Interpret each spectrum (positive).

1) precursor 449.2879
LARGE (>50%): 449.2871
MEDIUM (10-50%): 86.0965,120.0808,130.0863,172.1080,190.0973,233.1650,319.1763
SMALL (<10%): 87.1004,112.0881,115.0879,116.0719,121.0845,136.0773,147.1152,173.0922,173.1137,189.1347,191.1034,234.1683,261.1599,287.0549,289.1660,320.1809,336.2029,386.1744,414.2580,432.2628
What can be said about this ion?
Ion C22H37N6O4+, likely [M+H]+ of C22H36N6O4; structure open. Elutes at 1.9 min.
Assigned peaks: 449.2871 precursor | 432.2628 C22H34N5O4+ (NH3 lost) | 336.2029 C16H26N5O3+ | 319.1763 C16H23N4O3+ | 289.1660 C15H21N4O2+ | 261.1599 C15H21N2O2+ | 233.1650 C14H21N2O+ | 190.0973 C10H12N3O+ | 189.1347 C7H17N4O2+ | 173.0922 C7H13N2O3+ | 172.1080 C7H14N3O2+ | 130.0863 C6H12NO2+ | 120.0808 C8H10N+ | 86.0965 C5H12N+

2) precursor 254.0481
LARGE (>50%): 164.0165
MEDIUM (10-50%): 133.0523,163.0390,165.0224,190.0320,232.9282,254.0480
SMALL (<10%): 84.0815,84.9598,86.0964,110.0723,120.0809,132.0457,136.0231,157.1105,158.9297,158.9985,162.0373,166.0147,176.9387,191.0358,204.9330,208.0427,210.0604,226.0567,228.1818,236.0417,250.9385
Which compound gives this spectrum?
Ion C11H12NO4S+, likely [M+H]+ of C11H11NO4S; structure open. Elutes at 1.9 min.
Assigned peaks: 254.0480 precursor | 208.0427 C10H10NO2S+ (CH2O2 lost) | 190.0320 C10H8NOS+ (CH2O2 + H2O lost) | 164.0165 C8H6NOS+ (C3H6O3 lost) | 163.0390 C9H7O3+ (C2H5NOS lost) | 162.0373 C9H8NS+ (C2H4O4 lost) | 133.0523 C8H7NO+• | 120.0809 C8H10N+

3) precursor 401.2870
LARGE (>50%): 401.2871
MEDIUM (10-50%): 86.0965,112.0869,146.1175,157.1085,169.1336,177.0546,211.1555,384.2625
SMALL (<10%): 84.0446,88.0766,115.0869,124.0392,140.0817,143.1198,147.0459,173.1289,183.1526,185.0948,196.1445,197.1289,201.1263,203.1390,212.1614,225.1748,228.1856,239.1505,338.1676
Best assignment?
Ion C18H37N6O4+, likely [M+H]+ of C18H36N6O4; structure open. Elutes at 1.9 min.
Assigned peaks: 401.2871 precursor | 384.2625 C18H34N5O4+ (NH3 lost) | 239.1505 C11H19N4O2+ | 211.1555 C10H19N4O+ | 203.1390 C9H19N2O3+ | 197.1289 C10H17N2O2+ | 196.1445 C10H18N3O+ | 177.0546 C10H9O3+ | 173.1289 C8H17N2O2+ | 169.1336 C9H17N2O+ | 157.1085 C6H13N4O+ | 146.1175 C7H16NO2+ | 140.0817 C6H10N3O+ | 124.0392 C6H6NO2+ | 115.0869 C5H11N2O+ | 112.0869 C5H10N3+ | 88.0766 C4H10NO+ | 86.0965 C5H12N+ | 84.0446 C4H6NO+

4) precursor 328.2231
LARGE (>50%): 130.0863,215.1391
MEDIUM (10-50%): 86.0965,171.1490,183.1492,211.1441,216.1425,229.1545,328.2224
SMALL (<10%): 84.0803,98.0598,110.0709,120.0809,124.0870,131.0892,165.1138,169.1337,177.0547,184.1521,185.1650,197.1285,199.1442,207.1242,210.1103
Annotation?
Ion C16H30N3O4+, likely [M+H]+ of C16H29N3O4; structure open. Elutes at 1.9 min.
Assigned peaks: 328.2224 precursor | 229.1545 C11H21N2O3+ (C5H9NO lost) | 215.1391 C10H19N2O3+ | 211.1441 C11H19N2O2+ | 183.1492 C10H19N2O+ | 171.1490 C9H19N2O+ | 169.1337 C9H17N2O+ | 130.0863 C6H12NO2+ | 124.0870 C6H10N3+ | 120.0809 C8H10N+ | 86.0965 C5H12N+
Ranked candidates for C16H29N3O4 [M+H]+: Ile-Pro-Val, CCC(C)C(N)C(=O)N1CCCC1C(=O)NC(C(=O)O)C(C)C, p=0.45 | Leu-Pro-Val, CC(C)CC(N)C(=O)N1CCCC1C(=O)NC(C(=O)O)C(C)C, p=0.07 | other, p=0.48

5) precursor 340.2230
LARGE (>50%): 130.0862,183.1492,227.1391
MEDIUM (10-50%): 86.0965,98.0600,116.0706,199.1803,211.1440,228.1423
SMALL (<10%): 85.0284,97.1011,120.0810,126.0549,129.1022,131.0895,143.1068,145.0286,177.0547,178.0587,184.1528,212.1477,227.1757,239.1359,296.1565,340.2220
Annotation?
Ion C17H30N3O4+, likely [M+H]+ of C17H29N3O4; structure open. Elutes at 2.0 min.
Assigned peaks: 340.2220 precursor | 227.1757 C12H23N2O2+ | 227.1391 C11H19N2O3+ | 211.1440 C11H19N2O2+ | 199.1803 C11H23N2O+ | 183.1492 C10H19N2O+ | 177.0547 C10H9O3+ | 143.1068 C8H15O2+ | 130.0862 C6H12NO2+ | 126.0549 C6H8NO2+ | 116.0706 C5H10NO2+ | 98.0600 C5H8NO+ | 86.0965 C5H12N+
Ranked candidates for C17H29N3O4 [M+H]+: COC(=O)C1CCCN1C(=O)C1CCCN1C(=O)C(N)CC(C)C (in silico), p=0.11 | other, p=0.89

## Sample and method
Organism or sample type: Zea mays with Bacillus subtilis
Acquired on: Q-Exactive
Preparation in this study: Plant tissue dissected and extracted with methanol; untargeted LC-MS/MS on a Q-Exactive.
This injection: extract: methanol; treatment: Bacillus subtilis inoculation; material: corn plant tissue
Title: Corn-Bacillus Interaction V
